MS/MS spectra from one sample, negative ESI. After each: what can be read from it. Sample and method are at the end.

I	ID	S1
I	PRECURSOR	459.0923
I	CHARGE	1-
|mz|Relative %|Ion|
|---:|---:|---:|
|283.0605|100|C16H11O5-|
|113.0242|30|C5H5O3-|
|268.0371|18|C15H8O5-•|
|85.0293|16|C4H5O2-|
|59.0137|8|C2H3O2-|
|95.0137|6|C5H3O2-|
|99.0086|5|C4H3O3-|
|71.0138|4|C3H3O2-|
|117.0189|4||
|175.0243|4||
|75.0087|3||
|103.0035|3||
|284.0635|2||
Annotation: Ion C22H19O11-, likely [M-H]- of C22H20O11; structure open. Likely class: Flavonoids. RT 3.5 min. Collision energy 30.
Ranked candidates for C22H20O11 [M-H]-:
- Wogonoside, COc1c(OC2OC(C(=O)O)C(O)C(O)C2O)cc(O)c2c(=O)cc(-c3ccccc3)oc12 0.20
- Oroxyloside, COc1c(OC2OC(C(=O)O)C(O)C(O)C2O)cc2oc(-c3ccccc3)cc(=O)c2c1O 0.09
- COc1c(O)c(OC2OC(C(=O)O)C(O)C(O)C2O)cc2oc(-c3ccccc3)cc(=O)c12 0.04
- other 0.67

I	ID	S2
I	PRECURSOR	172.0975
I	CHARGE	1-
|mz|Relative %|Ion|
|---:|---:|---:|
|130.0871|100|C6H12NO2- (loss of C2H2O)|
|172.0975|49|C8H14NO3- (precursor)|
|128.1080|9|C7H14NO- (loss of CO2)|
|116.0714|2||
Annotation: The ion is C8H14NO3-. Likely class: Carboxylic acids and derivatives. May be an in-source fragment. RT 3.6 min. Collision energy 30.

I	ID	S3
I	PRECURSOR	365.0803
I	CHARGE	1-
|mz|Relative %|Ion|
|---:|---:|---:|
|285.1238|100|C16H17N2O3- (loss of SO3)|
|365.0804|74|C16H17N2O6S- (precursor)|
|79.9572|8||
|80.9650|4|HO3S-|
|203.1285|4||
|186.0553|4||
|241.1341|4||
|89.0240|2||
Annotation: Ion C16H17N2O6S-, likely [M-H]- of C16H18N2O6S; structure open. RT 3.6 min. Collision energy 30.

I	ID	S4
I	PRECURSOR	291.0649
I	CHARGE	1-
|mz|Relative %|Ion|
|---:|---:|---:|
|213.0875|100|C9H13N2O4- (loss of CH2O2S)|
|128.0350|34|C5H6NO3-|
|120.0122|32|C3H6NO2S-|
|170.0455|27|C7H8NO4-|
|86.0246|21|C3H4NO2-|
|126.0558|20|C6H8NO2-|
|153.0666|18|C7H9N2O2-|
|171.0771|16|C7H11N2O3-|
|257.0775|7|C10H13N2O6- (loss of H2S)|
|291.0636|6|C10H15N2O6S- (precursor)|
|195.0772|5|C9H11N2O3- (loss of CH4O3S)|
|273.0543|4|C10H13N2O5S- (loss of H2O)|
|169.0978|2||
|127.0874|2||
|80.9650|2||
Annotation: The ion is C10H15N2O6S-. Likely class: Carboxylic acids and derivatives. RT 3.6 min. Collision energy 30.

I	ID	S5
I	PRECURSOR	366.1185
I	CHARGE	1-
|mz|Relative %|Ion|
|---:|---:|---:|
|186.0556|100|C11H8NO2-|
|366.1208|83|C17H20NO8- (precursor)|
|204.0661|54|C11H10NO3-|
|142.0659|31|C10H8N-|
|286.1270|17||
|89.0242|9|C3H5O3-|
|246.0765|8|C13H12NO4-|
|59.0138|7|C2H3O2-|
|119.0347|6|C4H7O4-|
|101.0244|6|C4H5O3-|
|113.0239|4||
|158.0603|3||
|71.0137|3||
|237.0612|3||
|285.1255|2||
|116.0500|2||
Annotation: Ion C17H20NO8-, likely [M-H]- of C17H21NO8; structure open. Likely class: Indoles and derivatives. RT 3.6 min. Collision energy 30.
Ranked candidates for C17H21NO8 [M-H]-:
- O=C(O)C(Cc1c[nH]c2ccccc12)OC1OC(CO)C(O)C(O)C1O (in silico) 0.22
- O=C(OC1OC(CO)C(O)C(O)C1O)C(O)Cc1cc2ccccc2[nH]1 0.05
- other 0.73

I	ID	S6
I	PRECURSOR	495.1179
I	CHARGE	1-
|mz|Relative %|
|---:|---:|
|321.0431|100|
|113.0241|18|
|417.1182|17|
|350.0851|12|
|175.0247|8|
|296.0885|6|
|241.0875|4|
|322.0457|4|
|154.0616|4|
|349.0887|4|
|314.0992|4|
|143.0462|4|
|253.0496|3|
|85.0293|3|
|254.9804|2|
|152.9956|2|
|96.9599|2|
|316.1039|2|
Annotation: Unassigned. RT 3.6 min. Collision energy 30.

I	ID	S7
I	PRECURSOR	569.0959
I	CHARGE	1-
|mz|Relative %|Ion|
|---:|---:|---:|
|489.1391|100|C24H25O11- (loss of SO3)|
|393.0638|88|C18H17O8S-|
|313.1074|48|C18H17O5-|
|113.0242|42|C5H5O3-|
|175.0243|28|C6H7O6-|
|254.9813|6|C6H7O9S-|
|85.0295|6|C4H5O2-|
|490.1440|5||
|103.0037|5|C3H3O4-|
|171.0061|5||
|471.1280|3||
|96.9600|3||
|75.0088|3||
|95.0133|3||
|394.0686|3||
|361.1639|3||
|99.0086|2||
|80.9653|2||
Annotation: The ion is C24H25O14S-. RT 3.6 min. Collision energy 30.

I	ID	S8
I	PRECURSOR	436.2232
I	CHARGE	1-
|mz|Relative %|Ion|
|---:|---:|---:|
|316.1652|100|C17H22N3O3-|
|436.2225|56|C25H30N3O4- (precursor)|
|119.0499|54|C8H7O-|
|145.0291|21|C9H5O2-|
|290.1866|20|C16H24N3O2-|
|273.1599|2||
Annotation: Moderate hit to Dicoumaroyl Spermidine, C(=CC(=O)NCCCCNCCCNC(=O)C=Cc1ccc(O)cc1)c1ccc(O)cc1; C25H31N3O4 as [M-H]-. The formula is firmer than the structure. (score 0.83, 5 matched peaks). RT 3.6 min. Collision energy 30.

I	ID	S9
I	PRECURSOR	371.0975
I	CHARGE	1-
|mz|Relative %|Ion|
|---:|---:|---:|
|249.0611|100|C9H13O8-|
|121.0293|73|C7H5O2-|
|113.0242|30|C5H5O3-|
|371.0958|18|C16H19O10- (precursor)|
|167.0345|14||
|75.0086|12|C2H3O3-|
|231.0508|11|C9H11O7-|
|85.0293|10|C4H5O2-|
|59.0138|9|C2H3O2-|
|99.0085|5|C4H3O3-|
|71.0139|4|C3H3O2-|
|175.0244|4|C6H7O6-|
|117.0189|4|C4H5O4-|
|95.0138|3|C5H3O2-|
|87.0087|3|C3H3O3-|
|129.0190|3|C5H5O4-|
|103.0036|3|C3H3O4-|
|89.0241|2|C3H5O3-|
Annotation: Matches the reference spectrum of 6-(3-benzoyloxy-2-hydroxypropoxy)-3,4,5-trihydroxyoxane-2-carboxylic acid. Formula C16H20O10, ion [M-H]-, structure O=C(OCC(O)COC1OC(C(=O)O)C(O)C(O)C1O)c1ccccc1. Isomers are not excluded. Belongs to Organic oxygen compounds / Organooxygen compounds. RT 3.6 min. Collision energy 30.

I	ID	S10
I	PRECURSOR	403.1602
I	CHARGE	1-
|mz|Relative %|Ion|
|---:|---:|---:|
|241.1075|100|C12H17O5-|
|197.1178|87|C11H17O3-|
|283.1180|61|C14H19O6-|
|59.0137|29|C2H3O2-|
|343.1377|24||
|113.0241|19|C5H5O3-|
|75.0086|16|C2H3O3-|
|223.0972|15|C12H15O4-|
|85.0293|10|C4H5O2-|
|181.0867|8|C10H13O3-|
|71.0137|6|C3H3O2-|
|80.9651|6||
|101.0241|5|C4H5O3-|
|87.0086|5|C3H3O3-|
|179.1067|4|C11H15O2-|
|89.0241|4||
|124.0071|3||
|175.0244|3||
|385.1840|3||
|221.1178|3||
|99.0083|2||
|313.1276|2||
Annotation: The ion is C18H27O10-. RT 3.6 min. Collision energy 30.

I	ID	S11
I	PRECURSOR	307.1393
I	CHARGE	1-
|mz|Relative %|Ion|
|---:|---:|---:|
|307.1392|100|C13H23O8- (precursor)|
|145.0867|54|C7H13O3-|
|89.0243|16|C3H5O3-|
|119.0347|12|C4H7O4-|
|59.0137|11|C2H3O2-|
|101.0243|10|C4H5O3-|
|71.0138|6|C3H3O2-|
|113.0239|5|C5H5O3-|
|187.0966|4|C9H15O4-|
|127.0766|3|C7H11O2-|
|80.9652|3||
|96.9600|2||
|179.0556|2|C6H11O6-|
|98.9560|2||
|79.9571|1||
|99.0814|1||
|149.0455|1||
|141.0916|1||
|129.0923|1||
Annotation: The ion is C13H23O8-. RT 3.6 min. Collision energy 30.

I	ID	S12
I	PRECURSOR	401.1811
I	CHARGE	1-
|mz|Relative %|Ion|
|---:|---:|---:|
|401.1785|100|C19H29O9- (precursor)|
|239.1284|11|C13H19O4-|
|113.0242|9|C5H5O3-|
|75.0087|7|C2H3O3-|
|85.0294|4|C4H5O2-|
|71.0138|4|C3H3O2-|
|59.0137|3|C2H3O2-|
|89.0242|3|C3H5O3-|
|87.0087|3|C3H3O3-|
|193.0348|2|C6H9O7-|
|101.0240|2|C4H5O3-|
|221.1169|2|C13H17O3-|
|225.1488|2|C13H21O3-|
|365.1926|1||
|281.1390|1|C15H21O5-|
|99.0082|1|C4H3O3-|
|80.9649|1||
|57.0343|1|C3H5O-|
|157.0141|1|C6H5O5-|
|137.0968|1|C9H13O-|
|175.0236|1|C6H7O6-|
|72.9929|1|C2HO3-|
Annotation: Ion C19H29O9-, likely [M-H]- of C19H30O9; structure open. RT 3.6 min. Collision energy 30.

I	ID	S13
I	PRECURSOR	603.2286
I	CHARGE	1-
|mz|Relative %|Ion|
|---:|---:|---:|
|517.2280|100|C24H37O12- (loss of C3H2O3)|
|559.2383|62|C26H39O13- (loss of CO2)|
|367.1749|39|C19H27O7-|
|205.1233|38|C13H17O2-|
|153.0921|38|C9H13O2-|
|191.0555|28|C7H11O6-|
|99.0086|25|C4H3O3-|
|385.1854|24|C19H29O8-|
|89.0242|21|C3H5O3-|
|161.0452|20|C6H9O5-|
|152.0839|19|C9H12O2-•|
|113.0238|19|C5H5O3-|
|223.1330|18|C13H19O3-|
|101.0240|15|C4H5O3-|
|427.1959|15|C21H31O9-|
|149.0455|14|C5H9O5-|
|71.0138|14|C3H3O2-|
|603.2349|13|C27H39O15- (precursor)|
|499.2156|13||
|253.0719|10|C12H13O6-|
|203.0558|8|C8H11O6-|
|131.0345|5|C5H7O4-|
Annotation: The ion is C27H39O15-. Likely class: Fatty Acyls. RT 3.6 min. Collision energy 30.

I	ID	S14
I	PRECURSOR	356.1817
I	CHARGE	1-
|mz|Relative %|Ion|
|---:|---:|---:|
|114.0558|100|C5H8NO2-|
|182.0818|74|C9H12NO3-|
|356.1824|25|C16H26N3O6- (precursor)|
|282.1819|22|C14H24N3O3- (loss of C2H2O3)|
|241.1189|18|C11H17N2O4-|
|152.0710|11|C8H10NO2-|
|211.1080|11|C10H15N2O3-|
|326.1719|10|C15H24N3O5- (loss of CH2O)|
|240.1715|8|C12H22N3O2-|
|227.1392|6|C11H19N2O3-|
|80.9654|4||
|223.1087|4||
|312.1938|3||
|338.1734|3||
|58.0297|2||
|167.1175|2||
Annotation: Ion C16H26N3O6-, likely [M-H]- of C16H27N3O6; structure open. RT 3.6 min. Collision energy 30.

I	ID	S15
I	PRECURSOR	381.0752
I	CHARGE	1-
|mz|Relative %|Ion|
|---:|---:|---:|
|255.1133|100|C15H15N2O2-|
|79.9572|19||
|80.9651|8|HO3S-|
|257.1295|4|C15H17N2O2-|
|301.1183|4|C16H17N2O4- (loss of SO3)|
Annotation: Formula only (level 4): C16H18N2O7S, [M-H]-. RT 3.6 min. Collision energy 30.

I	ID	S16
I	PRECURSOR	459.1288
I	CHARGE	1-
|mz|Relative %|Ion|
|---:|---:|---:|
|295.0968|100|C18H15O4-|
|339.0862|55|C19H15O6-|
|325.1075|39|C19H17O5-|
|369.0962|21|C20H17O7- (loss of C3H6O3)|
|283.0608|10|C16H11O5-|
|307.0976|7|C19H15O4-|
|113.0243|5|C5H5O3-|
|119.0502|5|C8H7O-|
|267.1012|4|C17H15O3-|
|175.0399|4|C10H7O3-|
|201.0559|3||
|351.0857|3||
|189.0551|3||
|85.0294|2||
|253.0869|2||
|337.1087|2||
|339.0331|2||
Annotation: Ion C23H23O10-, likely [M-H]- of C23H24O10; structure open. RT 3.6 min. Collision energy 30.

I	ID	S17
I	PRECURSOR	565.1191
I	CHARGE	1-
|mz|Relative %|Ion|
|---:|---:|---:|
|85.0293|100|C4H5O2-|
|129.0190|54|C5H5O4-|
|193.0502|31|C10H9O4-|
|147.0296|27|C5H7O5-|
|197.0451|26|C9H9O5-|
|191.0193|17|C6H7O7-|
|111.0086|14|C5H3O3-|
|265.0713|11|C13H13O6-|
|173.0088|9|C6H5O6-|
|327.0715|5|C14H15O9-|
|209.0299|4|C6H9O8-|
|175.0398|3||
|261.0767|3||
|153.0554|3||
|519.2408|3||
|237.0757|2||
Annotation: Ion C25H25O15-, likely [M-H]- of C25H26O15; structure open. Likely class: Organooxygen compounds. RT 3.6 min. Collision energy 30.
Ranked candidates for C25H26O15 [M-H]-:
- COc1cc(C=CC(=O)OC(C(=O)O)C(O)C(O)C(OC(=O)c2cc(OC)c(O)c(OC)c2)C(=O)O)ccc1O (in silico) 0.09
- COc1cc(C=CC(=O)OC(C(O)C(=O)O)C(O)C(OC(=O)c2cc(OC)c(O)c(OC)c2)C(=O)O)ccc1O (in silico) 0.04
- COc1cc(C=CC(=O)OC(C(OC(=O)c2cc(OC)c(O)c(OC)c2)C(=O)O)C(O)C(O)C(=O)O)ccc1O (in silico) 0.03
- other 0.84

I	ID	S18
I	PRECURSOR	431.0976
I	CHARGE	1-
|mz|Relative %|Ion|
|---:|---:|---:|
|255.0657|100|C15H11O4-|
|113.0242|63|C5H5O3-|
|85.0293|22|C4H5O2-|
|59.0137|13|C2H3O2-|
|175.0244|10|C6H7O6-|
|99.0085|8|C4H3O3-|
|95.0136|7|C5H3O2-|
|117.0191|6|C4H5O4-|
|149.0239|5|C8H5O3-|
|103.0035|5|C3H3O4-|
|71.0136|5|C3H3O2-|
|75.0087|5|C2H3O3-|
|129.0191|4||
|87.0087|3||
|89.0242|2||
|115.0036|2||
|256.0694|2||
Annotation: Ion C21H19O10-, likely [M-H]- of C21H20O10; structure open. RT 3.6 min. Collision energy 30.

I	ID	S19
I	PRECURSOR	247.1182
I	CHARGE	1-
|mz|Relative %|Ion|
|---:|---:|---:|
|247.1187|100|C11H19O6- (precursor)|
|75.0086|61|C2H3O3-|
|173.0815|24|C8H13O4- (loss of C3H6O2)|
|171.1019|18|C9H15O3- (loss of C2H4O3)|
|79.9572|14||
|160.0179|9||
|80.9652|7||
|111.0814|6|C7H11O-|
|241.0866|6||
|185.1179|5|C10H17O3- (loss of CH2O3)|
|85.0294|5|C4H5O2-|
|201.1137|4|C10H17O4- (loss of CH2O2)|
|59.0138|4|C2H3O2-|
|167.0352|3|C8H7O4- (loss of C3H12O2)|
|99.0087|2||
|113.0242|2||
|124.0072|2||
|155.1601|2||
|158.9795|2||
Annotation: The ion is C11H19O6-. RT 3.6 min. Collision energy 30.

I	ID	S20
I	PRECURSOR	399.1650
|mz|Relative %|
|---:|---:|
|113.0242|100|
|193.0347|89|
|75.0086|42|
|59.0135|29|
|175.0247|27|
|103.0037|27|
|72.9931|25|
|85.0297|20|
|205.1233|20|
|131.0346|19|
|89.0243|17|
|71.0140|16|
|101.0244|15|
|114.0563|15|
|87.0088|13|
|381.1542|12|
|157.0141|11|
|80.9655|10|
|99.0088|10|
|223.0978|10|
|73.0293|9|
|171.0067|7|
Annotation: No annotation. RT 3.6 min. Collision energy 30.

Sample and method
Species: Mus musculus
MS platform: Thermo Orbitrap Exploris 120
Sample: time: 8 weeks; extract: 80% methanol-water; dose: 24 mg/kg; strain: C57BL/6J; material: ileal contents; treatment: sodium fluoride (gavage)
Project: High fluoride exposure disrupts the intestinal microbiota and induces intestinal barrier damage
